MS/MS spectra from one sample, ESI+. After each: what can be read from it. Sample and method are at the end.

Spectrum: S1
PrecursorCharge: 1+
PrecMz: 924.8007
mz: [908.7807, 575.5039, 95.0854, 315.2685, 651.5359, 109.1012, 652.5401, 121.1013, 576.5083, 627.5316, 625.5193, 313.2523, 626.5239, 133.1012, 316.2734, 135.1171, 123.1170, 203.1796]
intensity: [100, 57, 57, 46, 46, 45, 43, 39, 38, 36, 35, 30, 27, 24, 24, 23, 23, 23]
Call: [M+NH4]+ of TG 56:6, C59H102O6 (rule-based lipid annotation). Eluted at 27.5 min.
Peak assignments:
95.0854 C7H11+
109.1012 C8H13+
121.1013 C9H13+
123.1170 C9H15+
133.1012 C10H13+
135.1171 C10H15+
203.1796 C15H23+
313.2523 C22H33O+
315.2685 C22H35O+
575.5039 C37H67O4+
625.5193 C41H69O4+
651.5359 C43H71O4+
908.7807 C59H104O6+•

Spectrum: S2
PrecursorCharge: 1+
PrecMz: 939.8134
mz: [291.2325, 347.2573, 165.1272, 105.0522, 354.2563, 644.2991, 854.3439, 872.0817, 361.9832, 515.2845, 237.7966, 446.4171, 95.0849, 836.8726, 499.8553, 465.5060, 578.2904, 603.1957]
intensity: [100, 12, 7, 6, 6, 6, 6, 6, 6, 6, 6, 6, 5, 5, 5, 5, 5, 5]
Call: Composition C59H107N2O6+; not identified further. Another ion of the same compound would help confirm this. (p = 0.95). Eluted at 27.4 min.
Peak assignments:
95.0849 C7H11+
165.1272 C11H17O+
291.2325 C19H31O2+
347.2573 C22H35O3+

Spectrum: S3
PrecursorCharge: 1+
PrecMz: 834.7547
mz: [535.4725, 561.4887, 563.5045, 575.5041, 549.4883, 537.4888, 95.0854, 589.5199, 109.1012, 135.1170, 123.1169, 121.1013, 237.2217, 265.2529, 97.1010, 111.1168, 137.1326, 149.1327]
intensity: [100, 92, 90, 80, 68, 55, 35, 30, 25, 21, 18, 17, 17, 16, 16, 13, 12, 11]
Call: triacylglycerol; TG 49:2; C52H96O6; [M+NH4]+. Eluted at 27.4 min.
Peak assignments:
95.0854 C7H11+
97.1010 C7H13+
109.1012 C8H13+
111.1168 C8H15+
121.1013 C9H13+
123.1169 C9H15+
135.1170 C10H15+
137.1326 C10H17+
149.1327 C11H17+
237.2217 C16H29O+
265.2529 C18H33O+
535.4725 C34H63O4+
537.4888 C34H65O4+
549.4883 C35H65O4+
561.4887 C36H65O4+
563.5045 C36H67O4+
575.5041 C37H67O4+
589.5199 C38H69O4+

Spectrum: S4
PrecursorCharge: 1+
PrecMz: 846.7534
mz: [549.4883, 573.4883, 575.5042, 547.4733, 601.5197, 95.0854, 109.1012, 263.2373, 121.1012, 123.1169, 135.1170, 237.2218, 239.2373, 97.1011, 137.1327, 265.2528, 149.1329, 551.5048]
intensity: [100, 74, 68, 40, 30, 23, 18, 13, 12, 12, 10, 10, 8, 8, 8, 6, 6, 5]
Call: Lipid: TG 50:3 (C53H96O6, [M+NH4]+). Sum composition; the individual chains are not resolved. Eluted at 27.3 min.
Peak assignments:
95.0854 C7H11+
97.1011 C7H13+
109.1012 C8H13+
121.1012 C9H13+
123.1169 C9H15+
135.1170 C10H15+
137.1327 C10H17+
149.1329 C11H17+
237.2218 C16H29O+
239.2373 C16H31O+
263.2373 C18H31O+
265.2528 C18H33O+
547.4733 C35H63O4+
549.4883 C35H65O4+
551.5048 C35H67O4+
573.4883 C37H65O4+
575.5042 C37H67O4+
601.5197 C39H69O4+

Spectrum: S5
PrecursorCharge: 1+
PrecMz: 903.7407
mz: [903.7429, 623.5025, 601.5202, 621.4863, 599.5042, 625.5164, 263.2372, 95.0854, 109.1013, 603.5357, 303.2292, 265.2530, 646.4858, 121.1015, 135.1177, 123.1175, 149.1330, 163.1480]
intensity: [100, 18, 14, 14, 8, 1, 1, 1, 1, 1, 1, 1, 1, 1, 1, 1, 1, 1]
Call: C57H100NaO6+; most likely C57H100O6 as [M+Na]+. No structure assigned. Class: Glycerolipids. (p = 0.95). Eluted at 27.3 min.
Peak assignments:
95.0854 C7H11+
109.1013 C8H13+
121.1015 C9H13+
263.2372 C18H31O+
265.2530 C18H33O+
303.2292 C18H32NaO2+
601.5202 C39H69O4+
603.5357 C39H71O4+
625.5164 C39H70NaO4+
903.7429 precursor

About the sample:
Acquired on: LTQ Velos ETD
Method: LC-MS/MS lipidomics positive mode
Run type: pooled QC
Title: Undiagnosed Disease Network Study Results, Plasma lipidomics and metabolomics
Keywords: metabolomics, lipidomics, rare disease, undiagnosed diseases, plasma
